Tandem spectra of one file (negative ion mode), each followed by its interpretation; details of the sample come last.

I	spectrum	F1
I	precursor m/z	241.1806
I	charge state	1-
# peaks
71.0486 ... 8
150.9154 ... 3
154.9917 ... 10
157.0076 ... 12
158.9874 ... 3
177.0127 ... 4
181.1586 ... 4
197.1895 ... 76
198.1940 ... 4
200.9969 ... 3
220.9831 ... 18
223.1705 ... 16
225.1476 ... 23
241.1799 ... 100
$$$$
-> Ion C14H25O3-, likely [M-H]- of C14H26O3; structure open. tR 956 s. Collision energy 30.
Ranked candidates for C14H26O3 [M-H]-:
13-keto myristic acid, CC(=O)CCCCCCCCCCCC(=O)O (15%)
not listed (85%)
Peak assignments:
181.1586 = C12H21O- (loss of C2H4O2)
197.1895 = C13H25O- (loss of CO2)
225.1476 = C13H21O3- (loss of CH4)
241.1799 = C14H25O3- (precursor)

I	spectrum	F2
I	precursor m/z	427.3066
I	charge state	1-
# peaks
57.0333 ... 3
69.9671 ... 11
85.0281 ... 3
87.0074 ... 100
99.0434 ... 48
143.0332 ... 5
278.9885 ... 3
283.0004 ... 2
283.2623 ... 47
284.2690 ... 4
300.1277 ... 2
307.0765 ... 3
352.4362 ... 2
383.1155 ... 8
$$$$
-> Composition C24H43O6-; not identified further. tR 1031 s. Collision energy 30.
Ranked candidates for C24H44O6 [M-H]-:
Stearolac, CCCCCCCCCCCCCCCCCC(=O)OC(C)C(=O)OC(C)C(=O)O (32%)
4-hydroxy-2-methyl-2-octadecanoyloxy-3-oxopentanoic acid, CCCCCCCCCCCCCCCCCC(=O)OC(C)(C(=O)O)C(=O)C(C)O (6%)
CC(C)CCCCCCCCCCCCCCC(=O)OC(=O)C(C)(O)C(=O)C(C)O (3%)
not listed (59%)
Peak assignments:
87.0074 = C3H3O3-
99.0434 = C5H7O2-
143.0332 = C6H7O4-
283.2623 = C18H35O2-

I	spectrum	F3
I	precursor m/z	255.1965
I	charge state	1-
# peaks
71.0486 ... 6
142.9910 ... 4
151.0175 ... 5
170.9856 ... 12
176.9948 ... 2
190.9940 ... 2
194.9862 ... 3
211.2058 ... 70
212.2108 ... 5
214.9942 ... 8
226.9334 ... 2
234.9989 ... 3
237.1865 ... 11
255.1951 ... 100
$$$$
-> Ion C15H27O3-, likely [M-H]- of C15H28O3; structure open. tR 991 s. Collision energy 30.
Ranked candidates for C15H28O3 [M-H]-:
4-oxo-pentadecanoic acid, CCCCCCCCCCCC(=O)CCC(=O)O (17%)
13-oxopentadecanoic acid, CCC(=O)CCCCCCCCCCCC(=O)O (13%)
3,7,11-trimethyl-10-oxododecanoic acid, CC(CCCC(C)CC(=O)O)CCC(=O)C(C)C (4%)
14-keto pentadecanoic acid, CC(=O)CCCCCCCCCCCCC(=O)O (3%)
not listed (63%)
Peak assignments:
211.2058 = C14H27O- (loss of CO2)
255.1951 = C15H27O3- (precursor)

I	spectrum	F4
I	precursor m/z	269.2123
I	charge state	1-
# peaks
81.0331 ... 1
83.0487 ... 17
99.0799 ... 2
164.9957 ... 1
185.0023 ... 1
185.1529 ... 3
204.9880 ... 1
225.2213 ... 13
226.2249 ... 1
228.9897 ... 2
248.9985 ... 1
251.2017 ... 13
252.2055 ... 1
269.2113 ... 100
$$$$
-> Composition C16H29O3-; not identified further. tR 990 s. Collision energy 30.
Peak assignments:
81.0331 = C5H5O-
83.0487 = C5H7O-
99.0799 = C6H11O-
185.1529 = C11H21O2- (loss of C5H8O)
225.2213 = C15H29O- (loss of CO2)
269.2113 = C16H29O3- (precursor)

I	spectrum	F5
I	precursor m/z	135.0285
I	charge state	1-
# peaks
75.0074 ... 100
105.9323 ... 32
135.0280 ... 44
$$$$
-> Composition C4H7O5-; not identified further. tR 1669 s. Collision energy 30.
Peak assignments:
75.0074 = C2H3O3- (loss of C2H4O2)
135.0280 = C4H7O5- (precursor)

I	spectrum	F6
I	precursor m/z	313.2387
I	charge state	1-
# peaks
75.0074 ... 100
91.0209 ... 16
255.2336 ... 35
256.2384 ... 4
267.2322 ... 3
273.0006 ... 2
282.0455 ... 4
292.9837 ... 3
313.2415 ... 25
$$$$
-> Ion C18H33O4-, likely [M-H]- of C18H34O4; structure open. tR 904 s. Collision energy 30.
Ranked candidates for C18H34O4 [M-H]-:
2-hexadecanoyloxyacetic acid, CCCCCCCCCCCCCCCC(=O)OCC(=O)O (31%)
not listed (69%)
Peak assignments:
75.0074 = C2H3O3-

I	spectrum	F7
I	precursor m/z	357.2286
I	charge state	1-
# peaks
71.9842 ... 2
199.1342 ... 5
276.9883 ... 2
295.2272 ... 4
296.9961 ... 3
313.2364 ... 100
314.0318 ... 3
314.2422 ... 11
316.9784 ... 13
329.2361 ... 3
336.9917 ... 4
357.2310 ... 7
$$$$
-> Composition C19H33O6-; not identified further. Another ion of the same compound would help confirm this. tR 887 s. Collision energy 30.
Peak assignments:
313.2364 = C18H33O4- (loss of CO2)

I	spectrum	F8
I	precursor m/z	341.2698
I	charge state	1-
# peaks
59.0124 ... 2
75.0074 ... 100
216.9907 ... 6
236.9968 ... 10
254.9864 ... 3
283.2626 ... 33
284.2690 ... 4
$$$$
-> Ion C20H37O4-, likely [M-H]- of C20H38O4; structure open. tR 1089 s. Collision energy 30.
Ranked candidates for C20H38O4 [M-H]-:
FAHFA 18:0/2:0, CCCCCCCCCCCCCCCCCC(=O)OCC(=O)O (9%)
(2-hydroxyacetyl) octadecanoate, CCCCCCCCCCCCCCCCCC(=O)OC(=O)CO (4%)
not listed (87%)
Peak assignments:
75.0074 = C2H3O3-
283.2626 = C18H35O2- (loss of C2H2O2)

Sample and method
Organism: Homo sapiens
MS platform: Agilent 6545 QTOF
Study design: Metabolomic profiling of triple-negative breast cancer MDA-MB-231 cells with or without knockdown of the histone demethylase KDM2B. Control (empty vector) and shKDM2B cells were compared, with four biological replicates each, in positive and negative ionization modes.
Sample metadata: genotype: KDM2B knockdown (shKDM2B); extract: 80% methanol; material: breast cancer cells; strain: MDA-MB-231; chromatography: Reversed phase; Agilent InfityLab Poroshell 120 SB-C18 (100 x 2.1mm, 2.7um)
Study: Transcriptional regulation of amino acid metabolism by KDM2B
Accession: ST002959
